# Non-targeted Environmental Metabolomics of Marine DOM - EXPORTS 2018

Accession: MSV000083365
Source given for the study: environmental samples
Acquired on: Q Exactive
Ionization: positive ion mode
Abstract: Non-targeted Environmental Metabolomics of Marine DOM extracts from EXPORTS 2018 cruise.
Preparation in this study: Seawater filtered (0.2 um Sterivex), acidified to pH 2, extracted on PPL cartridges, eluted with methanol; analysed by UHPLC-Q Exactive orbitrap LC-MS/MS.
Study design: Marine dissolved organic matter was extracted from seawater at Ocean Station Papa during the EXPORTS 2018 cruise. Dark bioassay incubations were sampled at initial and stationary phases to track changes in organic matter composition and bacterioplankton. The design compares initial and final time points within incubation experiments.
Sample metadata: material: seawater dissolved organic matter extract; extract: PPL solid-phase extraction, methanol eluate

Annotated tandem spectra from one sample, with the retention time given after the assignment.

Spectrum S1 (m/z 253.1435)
strong (>30%): 235.133 [C14H19O3+] 207.138 [C13H19O2+] 253.143 [C14H21O4+ precursor] 217.123 [C14H17O2+] 193.122 [C12H17O2+]
medium (5-30%): 97.065 [C6H9O+] 189.127 [C13H17O+] 161.096 [C11H13O+] 151.112 [C10H15O+] 175.112 [C12H15O+] 151.076 [C9H11O2+] 123.080 93.070 [C7H9+] 193.086 [C11H13O3+]
Likely formula C14H20O4 ([M+H]+, ion C14H21O4+). RT 5.9 min.

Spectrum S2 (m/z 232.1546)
strong (>30%): 129.091 [C7H13O2+] 155.107 [C9H15O2+]
medium (5-30%): 215.128 [C11H19O4+] 157.086 [C8H13O3+] 101.096 [C6H13O+] 97.065 [C6H9O+] 113.096 [C7H13O+] 95.086 [C7H11+] 197.117 [C11H17O3+]
weak (<5%): 165.091
Composition C11H22NO4+; not identified further. RT 5.9 min.

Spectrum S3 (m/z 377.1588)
strong (>30%): 377.158 [C20H25O7+ precursor]
medium (5-30%): 359.149 [C20H23O6+] 331.155 [C19H23O5+] 313.143 [C19H21O4+] 359.186 317.231 271.133 [C17H19O3+] 341.138 [C20H21O5+] 285.149 [C18H21O3+] 267.138 [C18H19O2+] 257.116 [C16H17O3+] 239.108 [C16H15O2+] 211.112 [C15H15O+] 341.175
Composition C20H25O7+; not identified further. RT 6.1 min.

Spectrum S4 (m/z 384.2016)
strong (>30%): 349.165 [C19H25O6+] 303.159 [C18H23O4+] 331.154 [C19H23O5+] 367.175 [C19H27O7+] 321.170 [C18H25O5+] 349.128 367.137 321.133 [C17H21O6+] 285.148 [C18H21O3+] 289.143 [C17H21O4+] 243.139 [C16H19O2+] 257.154 [C17H21O2+]
medium (5-30%): 271.133 [C17H19O3+] 307.154 [C17H23O5+]
Likely formula C19H26O7 ([M+NH4]+, ion C19H30NO7+). RT 6.1 min.

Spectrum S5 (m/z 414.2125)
strong (>30%): 165.091 [C10H13O2+] 201.076 [C9H13O5+] 241.107 [C12H17O5+] 97.065 [C6H9O+] 259.117 [C12H19O6+] 396.238 156.138 [C9H18NO+] 95.049 [C6H7O+] 125.060 [C7H9O2+] 196.170 [C12H22NO+] 137.096 [C9H13O+]
medium (5-30%): 95.086 [C7H11+] 379.175 [C20H27O7+] 109.065 [C7H9O+]
Composition C20H32NO8+; not identified further. RT 6.4 min.

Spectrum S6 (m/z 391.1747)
strong (>30%): 391.174 [C21H27O7+ precursor] 149.024 [C8H5O3+]
medium (5-30%): 373.165 [C21H25O6+] 141.046 327.159 [C20H23O4+] 345.170 [C20H25O5+] 105.070 [C8H9+] 355.154 [C21H23O5+] 137.060 [C8H9O2+] 313.144 [C19H21O4+] 285.149 [C18H21O3+] 271.133 [C17H19O3+] 211.113 [C15H15O+] 171.117 [C13H15+]
Likely formula C21H26O7 ([M+H]+, ion C21H27O7+). RT 6.1 min.
Structure candidates for C21H26O7 [M+H]+, most likely first: Salvinorin B, COC(=O)C1CC(O)C(=O)C2C1(C)CCC1C(=O)OC(c3ccoc3)CC12C, p=0.24; C=C1CC23CC1(O)CCC2C12C=COC(O1)C(C)(C(=O)OC)C2C3C(=O)OC, p=0.10; CCOC(=O)C1CC(O)CC2C1C1CC3(OC(c4ccoc4)CC23C)C(=O)O1, p=0.06; none of these, p=0.60

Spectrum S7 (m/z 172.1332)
strong (>30%): 109.101 [C8H13+]
medium (5-30%): 155.107 [C9H15O2+] 119.085 [C9H11+] 95.085 [C7H11+] 137.096 [C9H13O+]
weak (<5%): 81.070 [C6H9+] 83.086 [C6H11+] 111.080 [C7H11O+] 91.054 172.133 [C9H18NO2+ precursor] 93.070 85.065
Likely formula C9H14O2 ([M+NH4]+, ion C9H18NO2+). RT 5.8 min.

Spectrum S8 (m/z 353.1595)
strong (>30%): 353.158 [C18H25O7+ precursor] 335.149 [C18H23O6+] 289.143 [C17H21O4+] 317.138 [C18H21O5+] 271.133 [C17H19O3+]
medium (5-30%): 275.128 [C16H19O4+] 229.122 [C15H17O2+] 307.154 [C17H23O5+] 243.138 [C16H19O2+] 215.107 [C14H15O2+] 247.133 [C15H19O3+] 261.149 [C16H21O3+] 173.096 [C12H13O+] 187.112 [C13H15O+]
Likely formula C18H24O7 ([M+H]+, ion C18H25O7+). RT 5.7 min.

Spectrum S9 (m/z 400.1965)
strong (>30%): 204.175 [C14H22N+]
medium (5-30%): 365.159 [C19H25O7+] 319.154 [C18H23O5+] 347.149 [C19H23O6+] 383.170 [C19H27O8+] 301.144 [C18H21O4+] 337.164 [C18H25O6+] 351.144 [C18H23O7+] 305.138 [C17H21O5+] 287.128 [C17H19O4+] 273.148 [C17H21O3+] 347.186 259.133 [C16H19O3+] 333.133 [C18H21O6+]
Composition C19H30NO8+; not identified further. RT 6.2 min.

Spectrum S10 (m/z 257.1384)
strong (>30%): 83.049 [C5H7O+] 179.107 [C11H15O2+] 161.096 [C11H13O+] 137.096 [C9H13O+] 133.101 [C10H13+] 109.065 [C7H9O+] 239.128 [C13H19O4+] 141.055 [C7H9O3+] 207.102 [C12H15O3+] 149.096 [C10H13O+] 123.081 119.086 [C9H11+] 197.117 [C11H17O3+] 109.101 [C8H13+]
Likely formula C13H20O5 ([M+H]+, ion C13H21O5+). RT 6.0 min.

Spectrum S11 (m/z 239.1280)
strong (>30%): 221.117 [C13H17O3+] 239.127 [C13H19O4+ precursor] 179.107 [C11H15O2+] 125.096 [C8H13O+] 137.096 [C9H13O+] 85.029 [C4H5O2+] 161.096 [C11H13O+] 107.086 [C8H11+] 193.122 [C12H17O2+] 95.086 [C7H11+] 203.106 [C13H15O2+] 179.070 [C10H11O3+] 123.080 163.075 [C10H11O2+]
Likely formula C13H18O4 ([M+H]+, ion C13H19O4+). RT 6.3 min.

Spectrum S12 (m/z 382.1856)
strong (>30%): 347.149 [C19H23O6+] 365.160 [C19H25O7+] 301.143 [C18H21O4+] 329.138 [C19H21O5+] 319.154 [C18H23O5+]
medium (5-30%): 255.138 [C17H19O2+] 283.133 [C18H19O3+] 364.181 287.128 [C17H19O4+] 273.148 [C17H21O3+] 347.112 347.186 329.175 311.128 [C19H19O4+]
Likely formula C19H24O7 ([M+NH4]+, ion C19H28NO7+). RT 5.7 min.

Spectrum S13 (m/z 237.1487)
strong (>30%): 237.149 [C14H21O3+ precursor]
medium (5-30%): 159.117 [C12H15+] 181.086 [C10H13O3+] 163.075 [C10H11O2+] 177.127 [C12H17O+] 219.138 [C14H19O2+] 135.080 [C9H11O+] 137.060 [C8H9O2+] 121.065 [C8H9O+]
weak (<5%): 109.065 [C7H9O+] 131.086 [C10H11+] 93.070 [C7H9+] 139.075 [C8H11O2+] 99.044 [C5H7O2+]
Likely formula C14H20O3 ([M+H]+, ion C14H21O3+). RT 6.2 min.

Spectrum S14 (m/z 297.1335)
strong (>30%): 133.065 [C9H9O+] 297.131 [C15H21O6+ precursor]
medium (5-30%): 179.070 [C10H11O3+] 105.070 [C8H9+] 219.102 [C13H15O3+] 279.123 [C15H19O5+] 193.086 [C11H13O3+] 233.117 [C14H17O3+] 191.107 [C12H15O2+] 205.123 [C13H17O2+] 251.125 173.096 [C12H13O+] 107.085 [C8H11+] 265.107 [C14H17O5+]
Likely formula C15H20O6 ([M+H]+, ion C15H21O6+). RT 6.0 min.
Structure candidates for C15H20O6 [M+H]+, most likely first: Cyclocalopin A, CC1=CCC2(C(O)C1=O)C1C(C)COC(=O)C1OC2(C)O, p=0.26; CC1CC(=O)C2(O)C13CC(=O)OCC2(C)C(C)(O)C(=O)C3, p=0.04; COC1C2CC34CCCC5CC(=O)OC1C53OC(C)(O2)O4, p=0.04; none of these, p=0.66

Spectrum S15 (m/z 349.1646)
strong (>30%): 349.163 [C19H25O6+ precursor] 331.154 [C19H23O5+]
medium (5-30%): 285.149 [C18H21O3+] 303.159 [C18H23O4+] 313.143 [C19H21O4+] 257.154 [C17H21O2+] 243.137 [C16H19O2+] 271.133 [C17H19O3+] 229.122 [C15H17O2+] 157.101 [C12H13+] 171.117 [C13H15+] 289.144 [C17H21O4+] 225.127 [C16H17O+] 331.117
Composition C19H25O6+; not identified further. RT 6.0 min.

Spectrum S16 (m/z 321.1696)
strong (>30%): 321.169 [C18H25O5+ precursor] 303.159 [C18H23O4+]
medium (5-30%): 257.153 [C17H21O2+] 275.164 [C17H23O3+] 285.148 [C18H21O3+] 261.148 [C16H21O3+] 243.138 [C16H19O2+] 303.123 173.096 [C12H13O+] 159.117 [C12H15+] 133.101 [C10H13+] 187.112 [C13H15O+] 229.122 [C15H17O2+] 275.128 [C16H19O4+]
Composition C18H25O5+; not identified further. RT 6.4 min.

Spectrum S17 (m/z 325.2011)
strong (>30%): 99.044 [C5H7O2+] 307.191 [C18H27O4+] 137.096 [C9H13O+]
medium (5-30%): 155.107 [C9H15O2+] 179.107 [C11H15O2+] 161.096 [C11H13O+] 133.101 [C10H13+] 289.180 [C18H25O3+] 121.065 [C8H9O+] 155.070 [C8H11O3+] 191.143 [C13H19O+] 173.132 [C13H17+] 121.101 [C9H13+] 109.065 [C7H9O+]
Composition C18H29O5+; not identified further. RT 6.1 min.

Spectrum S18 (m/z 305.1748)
strong (>30%): 305.174 [C18H25O4+ precursor]
medium (5-30%): 221.117 [C13H17O3+] 287.164 [C18H23O3+] 287.129 259.133 [C16H19O3+] 227.143 [C16H19O+] 157.101 [C12H13+] 245.152 187.112 [C13H15O+] 241.122 [C16H17O2+] 245.116 199.112 [C14H15O+] 171.117 [C13H15+] 269.153 [C18H21O2+]
Composition C18H25O4+; not identified further. RT 6.2 min.

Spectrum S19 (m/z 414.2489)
strong (>30%): 414.250 [C21H36NO7+ precursor] 165.091 [C10H13O2+] 201.076 [C9H13O5+] 97.065 [C6H9O+] 241.107 [C12H17O5+] 259.117 [C12H19O6+] 396.238 [C21H34NO6+] 156.138 [C9H18NO+] 95.049 [C6H7O+] 125.060 [C7H9O2+] 196.170 [C12H22NO+]
medium (5-30%): 95.086 [C7H11+] 137.096 [C9H13O+] 155.070 [C8H11O3+]
Composition C21H36NO7+; not identified further. RT 6.4 min.

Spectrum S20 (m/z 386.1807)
strong (>30%): 351.144 [C18H23O7+] 305.139 [C17H21O5+] 333.133 [C18H21O6+] 323.149 [C17H23O6+] 369.155 [C18H25O8+] 291.123 [C16H19O5+] 287.128 [C17H19O4+] 351.181
medium (5-30%): 333.170 245.117 [C15H17O3+] 273.113 [C16H17O4+] 259.133 [C16H19O3+] 277.144 [C16H21O4+] 190.159 [C13H20N+]
Composition C18H28NO8+; not identified further. RT 5.7 min.

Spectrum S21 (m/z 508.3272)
strong (>30%): 508.327 [C28H46NO7+ precursor] 490.316 [C28H44NO6+] 110.097 [C7H12N+]
medium (5-30%): 472.306 [C28H42NO5+] 434.327 [C26H44NO4+]
weak (<5%): 93.070 [C7H9+] 473.172 109.064 [C7H9O+] 416.317 [C26H42NO3+] 81.070 [C6H9+] 95.049 [C6H7O+] 95.086 [C7H11+] 119.086 [C9H11+] 107.085 [C8H11+]
Composition C28H46NO7+; not identified further. RT 6.3 min.

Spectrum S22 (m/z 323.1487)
strong (>30%): 323.148 [C17H23O6+ precursor] 305.139 [C17H21O5+]
medium (5-30%): 235.133 [C14H19O3+] 259.133 [C16H19O3+] 277.143 [C16H21O4+] 217.123 [C14H17O2+] 305.175 231.138 [C15H19O2+] 287.164 171.117 [C13H15+] 287.128 [C17H19O4+] 245.117 [C15H17O3+] 173.133 [C13H17+] 159.117 [C12H15+]
Likely formula C17H22O6 ([M+H]+, ion C17H23O6+). RT 6.3 min.

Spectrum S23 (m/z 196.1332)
strong (>30%): 178.123 [C11H16NO+] 196.133 [C11H18NO2+ precursor]
medium (5-30%): 150.091 [C9H12NO+]
weak (<5%): 150.128 105.070 122.097 107.086
Composition C11H18NO2+; not identified further. RT 6.2 min.

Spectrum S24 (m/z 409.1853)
strong (>30%): 409.185 [C21H29O8+ precursor] 373.165 [C21H25O6+]
medium (5-30%): 391.178 327.159 [C20H23O4+] 377.162 345.171 [C20H25O5+] 331.154 [C19H23O5+] 345.133 [C19H21O6+] 363.183 285.149 [C18H21O3+] 271.133 [C17H19O3+] 299.164 [C19H23O3+] 109.065 [C7H9O+] 391.137
Likely formula C21H28O8 ([M+H]+, ion C21H29O8+). Class: Prenol lipids. RT 5.8 min.

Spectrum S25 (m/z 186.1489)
strong (>30%): 137.096 [C9H13O+] 186.149 [C10H20NO2+ precursor] 109.101 [C8H13+] 95.086 [C7H11+] 119.086 [C9H11+] 154.123 [C9H16NO+]
medium (5-30%): 91.054 [C7H7+] 93.070 [C7H9+] 134.096 [C9H12N+] 136.112 [C9H14N+] 112.112 [C7H14N+] 81.070 [C6H9+] 100.076 [C5H10NO+]
weak (<5%): 79.054
Composition C10H20NO2+; not identified further. RT 5.8 min.

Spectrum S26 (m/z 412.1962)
strong (>30%): 377.159 [C20H25O7+] 331.154 [C19H23O5+] 359.149 [C20H23O6+] 395.172 349.165 [C19H25O6+]
medium (5-30%): 313.143 [C19H21O4+] 317.138 [C18H21O5+] 285.148 [C18H21O3+] 341.138 [C20H21O5+] 335.149 [C18H23O6+] 289.143 [C17H21O4+] 271.133 [C17H19O3+] 363.143 [C19H23O7+] 303.159 [C18H23O4+]
Likely formula C20H26O8 ([M+NH4]+, ion C20H30NO8+). RT 5.9 min.

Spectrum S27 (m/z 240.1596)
strong (>30%): 223.133 [C13H19O3+] 205.122 [C13H17O2+]
medium (5-30%): 240.158 [C13H22NO3+ precursor] 139.075 [C8H11O2+] 177.127 [C12H17O+] 111.081 [C7H11O+] 149.060 208.133 [C12H18NO2+] 123.080 208.097 83.049 [C5H7O+] 167.070 [C9H11O3+] 93.070 [C7H9+] 95.086 [C7H11+]
Composition C13H22NO3+; not identified further. RT 6.4 min.

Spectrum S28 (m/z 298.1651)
strong (>30%): 281.139 [C15H21O5+] 263.128 [C15H19O4+]
medium (5-30%): 217.123 [C14H17O2+] 235.133 [C14H19O3+] 151.076 135.081 [C9H11O+]
weak (<5%): 189.128 [C13H17O+] 179.070 [C10H11O3+] 203.107 [C13H15O2+] 221.117 245.117 [C15H17O3+] 193.122 [C12H17O2+] 263.163 121.065 [C8H9O+]
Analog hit: Ambrosic acid | C=C(C(=O)O)C1CC2(C)C(=O)CCC23OC1CC3C | [M+NH4]+ | delta +15.9949 | +O. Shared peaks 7, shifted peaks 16. Formula C15H20O5, [M+NH4]+. The link is tentative. RT 6.4 min.

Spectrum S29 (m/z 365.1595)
strong (>30%): 365.159 [C19H25O7+ precursor] 347.149 [C19H23O6+] 301.143 [C18H21O4+]
medium (5-30%): 329.138 [C19H21O5+] 319.154 [C18H23O5+] 283.133 [C18H19O3+] 241.122 [C16H17O2+] 287.128 [C17H19O4+] 273.149 [C17H21O3+] 255.137 [C17H19O2+] 259.132 [C16H19O3+] 227.107 [C15H15O2+] 347.186 213.128 [C15H17O+]
Composition C19H25O7+; not identified further. RT 5.6 min.
